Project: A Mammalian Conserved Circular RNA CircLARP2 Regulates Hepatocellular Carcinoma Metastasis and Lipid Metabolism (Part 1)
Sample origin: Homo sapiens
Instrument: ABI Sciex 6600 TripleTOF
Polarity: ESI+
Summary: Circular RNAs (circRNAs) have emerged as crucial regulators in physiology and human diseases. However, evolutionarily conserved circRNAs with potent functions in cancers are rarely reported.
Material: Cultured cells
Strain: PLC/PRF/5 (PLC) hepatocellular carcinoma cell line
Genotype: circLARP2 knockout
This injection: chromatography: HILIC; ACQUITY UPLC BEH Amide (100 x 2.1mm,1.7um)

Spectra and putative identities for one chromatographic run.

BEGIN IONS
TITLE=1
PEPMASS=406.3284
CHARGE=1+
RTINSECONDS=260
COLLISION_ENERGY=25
80.9481 4
82.9451 4
86.9362 2
90.9768 19
213.8631 8
213.8860 4
220.9340 8
251.0052 3
278.8937 2
301.8071 3
301.8409 6
360.2745 5
360.3227 60 C22H43NNaO+ (loss of CH2O2)
406.3278 100 precursor
END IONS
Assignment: Composition C23H45NNaO3+; not identified further. This ion alone may not settle the call. Confidence 0.93.

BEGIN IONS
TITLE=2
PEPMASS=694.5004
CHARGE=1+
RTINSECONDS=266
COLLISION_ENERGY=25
86.0966 2
184.0729 100 C5H15NO4P+
694.5039 6 precursor
END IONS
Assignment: Level 4: C36H72NO9P | [M+H]+.

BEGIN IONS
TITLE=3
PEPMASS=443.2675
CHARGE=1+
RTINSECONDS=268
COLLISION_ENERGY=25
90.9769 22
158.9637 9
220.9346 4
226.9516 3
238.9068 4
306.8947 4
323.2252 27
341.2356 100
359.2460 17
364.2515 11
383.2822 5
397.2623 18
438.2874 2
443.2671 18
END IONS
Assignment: No confident match or formula.

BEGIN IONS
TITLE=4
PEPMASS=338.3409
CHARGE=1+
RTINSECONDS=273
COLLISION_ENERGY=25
80.9481 4
81.0703 4 C6H9+
83.0858 7 C6H11+
95.0858 7 C7H11+
97.1014 8 C7H13+
109.1011 5 C8H13+
111.1170 6 C8H15+
114.0911 3 C6H12NO+
121.1008 4 C9H13+
135.1167 5 C10H15+
149.1322 3 C11H17+
303.3043 11 C22H39+ (loss of H2O + NH3)
321.3144 12 C22H41O+ (loss of NH3)
338.3409 100 precursor
END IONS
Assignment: Composition C22H44NO+; not identified further. Confidence 1.00.

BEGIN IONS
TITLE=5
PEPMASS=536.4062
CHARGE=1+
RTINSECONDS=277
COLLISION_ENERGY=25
86.0968 7 C5H12N+
104.1071 29 C5H14NO+
124.9997 3 C2H6O4P+
167.0552 1
181.0256 6 C5H10O5P+
184.0729 8 C5H15NO4P+
240.0991 8 C8H19NO5P+
299.0611 6
300.0617 1
359.0273 1
415.0377 2
495.2320 2
536.4062 100 precursor
END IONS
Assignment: Likely formula C28H58NO6P ([M+H]+, ion C28H59NO6P+). Class: Glycerophospholipids. Confidence 0.95.

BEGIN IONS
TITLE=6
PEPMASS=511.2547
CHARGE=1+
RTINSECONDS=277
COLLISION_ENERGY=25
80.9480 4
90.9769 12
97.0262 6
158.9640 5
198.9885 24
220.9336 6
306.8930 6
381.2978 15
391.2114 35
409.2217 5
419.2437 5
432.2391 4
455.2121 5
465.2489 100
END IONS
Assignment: Unassigned.

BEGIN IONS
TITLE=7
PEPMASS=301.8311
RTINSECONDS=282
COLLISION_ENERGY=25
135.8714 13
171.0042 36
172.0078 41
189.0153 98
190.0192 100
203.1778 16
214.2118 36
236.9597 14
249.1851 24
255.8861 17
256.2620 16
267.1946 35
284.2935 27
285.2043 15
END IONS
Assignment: Unassigned.

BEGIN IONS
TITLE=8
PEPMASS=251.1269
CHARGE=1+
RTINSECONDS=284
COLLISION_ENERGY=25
81.0702 6 C6H9+
95.0858 6 C7H11+
107.0855 7 C8H11+
113.0962 5 C7H13O+
119.0853 6 C9H11+
121.1011 9 C9H13+
127.1117 5 C8H15O+
133.1009 7 C10H13+
135.0802 8 C9H11O+
135.1167 5 C10H15+
149.0230 100 C8H5O3+
167.0336 7 C8H7O4+ (loss of C6H12)
215.1789 15
233.1893 19
END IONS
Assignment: Likely formula C14H18O4 ([M+H]+, ion C14H19O4+). Class: Benzene and substituted derivatives. Confidence 0.99.
Chance of each structure for C14H18O4 [M+H]+: 0.10 Diisopropyl phthalate, CC(C)OC(=O)c1ccccc1C(=O)OC(C)C; 0.05 Dipropyl phthalate, CCCOC(=O)c1ccccc1C(=O)OCCC; 0.03 Monohexyl Phthalate, CCCCCCOC(=O)c1ccccc1C(=O)O; 0.82 other

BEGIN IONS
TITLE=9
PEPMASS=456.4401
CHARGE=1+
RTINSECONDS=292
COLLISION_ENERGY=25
88.0759 1
200.2004 36 C12H26NO+
218.2109 2 C12H28NO2+
283.2625 28 C18H35O2+
415.2708 1
456.4401 100 precursor
END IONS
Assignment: Formula C28H57NO3 ([M+H]+), rings plus double bonds: 1. No structure assigned.

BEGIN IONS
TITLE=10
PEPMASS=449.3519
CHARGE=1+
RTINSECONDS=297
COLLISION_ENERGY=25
83.0856 1
95.0856 1
97.1015 1
183.0912 6 C12H11N2+
184.0990 1
185.1069 26 C12H13N2+
253.1338 1
267.1478 1
281.1646 1
295.1801 1 C19H23N2O+
323.2106 1
337.2249 1
431.3383 1
449.3514 100 precursor
END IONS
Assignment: Composition C30H45N2O+; not identified further. Class: Benzene and substituted derivatives. Confidence 0.99.

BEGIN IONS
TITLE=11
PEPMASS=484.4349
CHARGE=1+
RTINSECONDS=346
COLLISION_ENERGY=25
85.0287 40 C4H5O2+
90.9771 6
97.1012 2 C7H13+
220.9338 3
262.9246 1
280.8904 2
288.9218 4
301.8209 4
425.3624 8 C26H49O4+ (loss of C3H9N)
437.9511 1
458.0331 1
484.4352 100 precursor
END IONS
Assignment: Composition C29H58NO4+; not identified further. Class: Fatty Acyls. Confidence 0.99.

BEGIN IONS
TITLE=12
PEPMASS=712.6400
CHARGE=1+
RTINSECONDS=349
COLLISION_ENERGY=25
85.1015 44 C6H13+
89.0599 100
90.9768 11
95.0855 12 C7H11+
133.0858 82
141.1630 16 C10H21+
177.1113 28
184.0728 18 C9H12O4+•
214.8614 15
288.9200 11
439.3790 35 C27H51O4+
467.4113 31
495.4405 51 C31H59O4+
523.4689 14
END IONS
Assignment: Tentative composition C43H86NO6+.

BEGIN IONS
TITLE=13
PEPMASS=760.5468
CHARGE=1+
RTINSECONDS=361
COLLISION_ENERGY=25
86.0966 3
184.0728 100 C5H15NO4P+
742.5401 3
END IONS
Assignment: Likely formula C41H78NO9P ([M+H]+, ion C41H79NO9P+). Class: Glycerophospholipids. Confidence 1.00.

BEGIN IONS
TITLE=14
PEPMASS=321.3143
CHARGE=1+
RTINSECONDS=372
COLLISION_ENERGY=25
81.0702 11 C6H9+
83.0858 14 C6H11+
95.0857 14 C7H11+
97.1014 16 C7H13+
109.1012 10 C8H13+
111.1168 10 C8H15+
121.1011 5 C9H13+
123.1167 7 C9H15+
125.1323 4 C9H17+
135.1165 8 C10H15+
137.1322 4 C10H17+
149.1322 5 C11H17+
303.3037 23 C22H39+ (loss of H2O)
321.3141 100 precursor
END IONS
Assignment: Composition C22H41O+; not identified further. Class: Fatty Acyls. Possibly formed in the source. Confidence 1.00.

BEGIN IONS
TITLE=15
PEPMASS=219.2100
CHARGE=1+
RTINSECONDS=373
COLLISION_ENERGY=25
81.0703 12 C6H9+
82.9453 14
90.9767 5
93.0702 9 C7H9+
95.0857 10 C7H11+
107.0856 10 C8H11+
109.1014 7 C8H13+
121.1011 25 C9H13+ (loss of C7H14)
123.1167 7 C9H15+ (loss of C7H12)
135.1167 25 C10H15+ (loss of C6H12)
137.1318 7 C10H17+ (loss of C6H10)
149.1320 17 C11H17+ (loss of C5H10)
163.1479 9 C12H19+ (loss of C4H8)
219.2104 100 precursor
END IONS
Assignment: Composition C16H27+; not identified further. Possibly formed in the source. Confidence 1.00.

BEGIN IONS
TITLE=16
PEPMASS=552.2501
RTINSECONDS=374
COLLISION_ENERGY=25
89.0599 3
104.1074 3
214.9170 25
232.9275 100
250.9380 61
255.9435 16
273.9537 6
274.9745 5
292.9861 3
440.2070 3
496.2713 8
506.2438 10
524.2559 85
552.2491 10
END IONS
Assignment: No confident match or formula.

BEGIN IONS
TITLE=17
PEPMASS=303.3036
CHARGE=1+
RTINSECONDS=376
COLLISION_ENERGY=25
81.0702 8 C6H9+
83.0858 3 C6H11+
93.0701 4 C7H9+
95.0857 10 C7H11+
97.1015 3 C7H13+
107.0856 5 C8H11+
109.1012 7 C8H13+
121.1010 14 C9H13+
123.1166 4 C9H15+
135.1165 20 C10H15+
149.1321 14 C11H17+
163.1476 7 C12H19+
177.1632 4 C13H21+
303.3037 100 precursor
END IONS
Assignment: Composition C22H39+; not identified further. Possibly formed in the source. Confidence 1.00.

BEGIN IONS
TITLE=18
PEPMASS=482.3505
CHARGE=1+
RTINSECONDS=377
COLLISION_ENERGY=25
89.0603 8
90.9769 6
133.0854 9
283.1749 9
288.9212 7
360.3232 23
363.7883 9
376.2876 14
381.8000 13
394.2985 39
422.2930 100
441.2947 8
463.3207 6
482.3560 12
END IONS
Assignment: No confident match or formula.

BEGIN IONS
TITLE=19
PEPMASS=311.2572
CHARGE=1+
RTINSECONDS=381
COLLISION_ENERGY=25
81.0701 17 C6H9+
83.0858 13 C6H11+
90.9770 16
95.0857 16 C7H11+
97.1014 12 C7H13+
107.0857 5 C8H11+
109.1014 8 C8H13+
111.1168 5 C8H15+
121.1008 10 C9H13+
123.1164 7 C9H15+
135.1165 10 C10H15+
275.1999 13
293.2102 13
311.2578 100 precursor
END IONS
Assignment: Composition C19H35O3+; not identified further. Possibly formed in the source. Confidence 1.00.

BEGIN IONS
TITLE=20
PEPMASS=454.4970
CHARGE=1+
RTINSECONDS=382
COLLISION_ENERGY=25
80.9479 1
90.9769 3
95.0856 2 C7H11+
212.2366 2 C14H30N+
230.2470 18 C14H32NO+
238.9069 1
240.2685 1 C16H34N+
256.9038 1
258.2785 18 C16H36NO+
301.1425 1
301.8288 1
358.8932 1
413.2643 3
454.4973 100 precursor
END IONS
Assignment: Composition C30H64NO+; not identified further. Confidence 0.99.
Chance of each structure for C30H63NO [M+H]+: 0.34 N-tetradecylhexadecan-1-amine oxide, CCCCCCCCCCCCCCCC[NH+]([O-])CCCCCCCCCCCCCC; 0.66 other

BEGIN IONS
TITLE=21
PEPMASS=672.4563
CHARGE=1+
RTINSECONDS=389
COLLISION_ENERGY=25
86.0968 24 C5H12N+
89.0599 4
90.9769 3
133.0856 4
146.9814 100 C2H5NaO4P+
184.0731 14
301.8222 3
385.1726 3
467.4087 41
467.4788 4
489.3133 4
489.3907 66 C29H54NaO4+
613.3829 53 C31H59NaO8P+ (loss of C3H9N)
672.4543 62 precursor
END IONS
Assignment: [M+Na]+ of PC 26:0, C34H68NO8P. Confidence 0.91.

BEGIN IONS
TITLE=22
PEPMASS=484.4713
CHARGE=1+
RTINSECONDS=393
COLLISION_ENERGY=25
228.2316 34 C14H30NO+
246.2417 1
255.2316 1
256.2625 1
283.2624 26 C18H35O2+
484.4711 100 precursor
END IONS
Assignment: Tentative composition C30H62NO3+. Confidence 0.84.
Chance of each structure for C30H61NO3 [M+H]+: 0.10 CCCCCCCCCCCCCCCC(=O)OCCN(CCO)CCCCCCCCCC (in silico); 0.90 other

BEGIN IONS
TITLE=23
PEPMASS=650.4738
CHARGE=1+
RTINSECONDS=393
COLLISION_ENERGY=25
86.0967 2
184.0728 100 C5H15NO4P+
650.4737 5 precursor
END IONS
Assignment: Composition C34H69NO8P+; not identified further. Class: Glycerophospholipids. Confidence 1.00.

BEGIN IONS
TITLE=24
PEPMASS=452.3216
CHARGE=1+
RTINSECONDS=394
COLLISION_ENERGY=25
80.9481 22
89.0600 58 C4H9O2+
90.9769 44
133.0854 22 C6H13O3+
145.1222 62 C8H17O2+
155.0700 49 C8H11O3+
163.1325 100 C8H19O3+
185.1064 31
186.1101 26
217.1061 29 C10H17O5+
255.1578 29
316.8676 29
317.1954 68
410.2693 47
END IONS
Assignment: Composition C22H46NO8+; not identified further. Confidence 0.97.

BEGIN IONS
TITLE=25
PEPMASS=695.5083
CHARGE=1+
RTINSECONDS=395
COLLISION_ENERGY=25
86.0968 15 C5H12N+
146.9815 13 C2H5NaO4P+
472.4517 2
512.4426 100 C32H59NNaO2+
636.4348 73 C34H64NNaO6P+ (loss of C3H9N)
695.5084 34 precursor
END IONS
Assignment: Likely formula C37H73N2O6P ([M+Na]+, ion C37H73N2NaO6P+). Class: Sphingolipids. Confidence 0.97.

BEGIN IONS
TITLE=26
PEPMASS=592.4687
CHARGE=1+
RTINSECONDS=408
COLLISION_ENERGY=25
86.0967 4
90.9769 4
104.1071 100 C5H14NO+
184.0724 10 C5H15NO4P+
262.9223 6
320.8800 6
388.8692 6
592.4723 60 precursor
END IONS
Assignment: [M+H]+ of LPC O-24:1, C32H66NO6P. Confidence 0.92.

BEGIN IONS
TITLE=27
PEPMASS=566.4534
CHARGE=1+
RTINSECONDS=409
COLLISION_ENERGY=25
86.0967 4
104.1071 100 C5H14NO+
184.0729 10 C5H15NO4P+
566.4525 54 precursor
END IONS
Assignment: Composition C30H65NO6P+; not identified further. Class: Glycerophospholipids. Confidence 1.00.

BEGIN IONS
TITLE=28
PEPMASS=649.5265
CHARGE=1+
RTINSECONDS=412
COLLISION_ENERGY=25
104.1070 2
184.0729 100 C5H15NO4P+
185.0754 3
213.7924 4
301.8198 3
END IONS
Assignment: Level 3: SM 30:0;O2 | C35H73N2O6P | [M+H]+.

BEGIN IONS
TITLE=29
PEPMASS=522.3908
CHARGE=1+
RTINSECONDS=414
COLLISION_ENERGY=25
80.9479 2
90.9767 6
95.0856 3
142.0258 2
155.0099 5 C3H8O5P+
184.0731 7
220.9336 2
350.3772 100 C24H48N+
368.3877 53 C24H50NO+
386.8611 2
448.3545 11
504.3803 37 C27H55NO5P+ (loss of H2O)
504.5065 3
522.3884 56 precursor
END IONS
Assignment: C27H56NO6P, [M+H]+: LPE O-22:1 or an isomer (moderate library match).

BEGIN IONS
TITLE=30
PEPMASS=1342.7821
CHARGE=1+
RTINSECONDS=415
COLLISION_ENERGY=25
126.0546 14 C6H8NO2+
138.0547 9 C7H8NO2+
144.0653 7 C6H10NO3+
168.0652 5 C8H10NO3+
186.0756 34 C8H12NO4+
204.0862 100 C8H14NO5+
214.0656 7
250.2521 35 C17H32N+
274.0915 18 C11H16NO7+
292.1013 9
366.1376 13 C24H18N2O2+•
488.4823 6 C33H62NO+
506.4930 28 C33H64NO2+
668.5426 6
END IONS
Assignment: Likely formula C64H115N3O26 ([M+H]+, ion C64H116N3O26+). Class: Sphingolipids. Confidence 0.92.
Chance of each structure for C64H115N3O26 [M+H]+: 0.08 CCCCCCCCCCCCC=CC(O)C(COC1OC(CO)C(OC2OC(CO)C(OC3OC(CO)C(O)C(O)C3NC(C)=O)C(OC3(C(=O)O)CC(O)C(NC(C)=O)C(C(O)C(O)CO)O3)C2O)C(O)C1O)NC(=O)CCCCCCCCCCCCCCC (in silico); 0.04 GM2 d18:1/15:0, CCCCCCCCCCCCCC=CC(O)C(COC1OC(CO)C(OC2OC(CO)C(OC3OC(CO)C(O)C(O)C3NC(C)=O)C(OC3(C(=O)O)CC(O)C(NC(C)=O)C(C(O)C(O)CO)O3)C2O)C(O)C1O)NC(=O)CCCCCCCCCCCCCC; 0.88 other
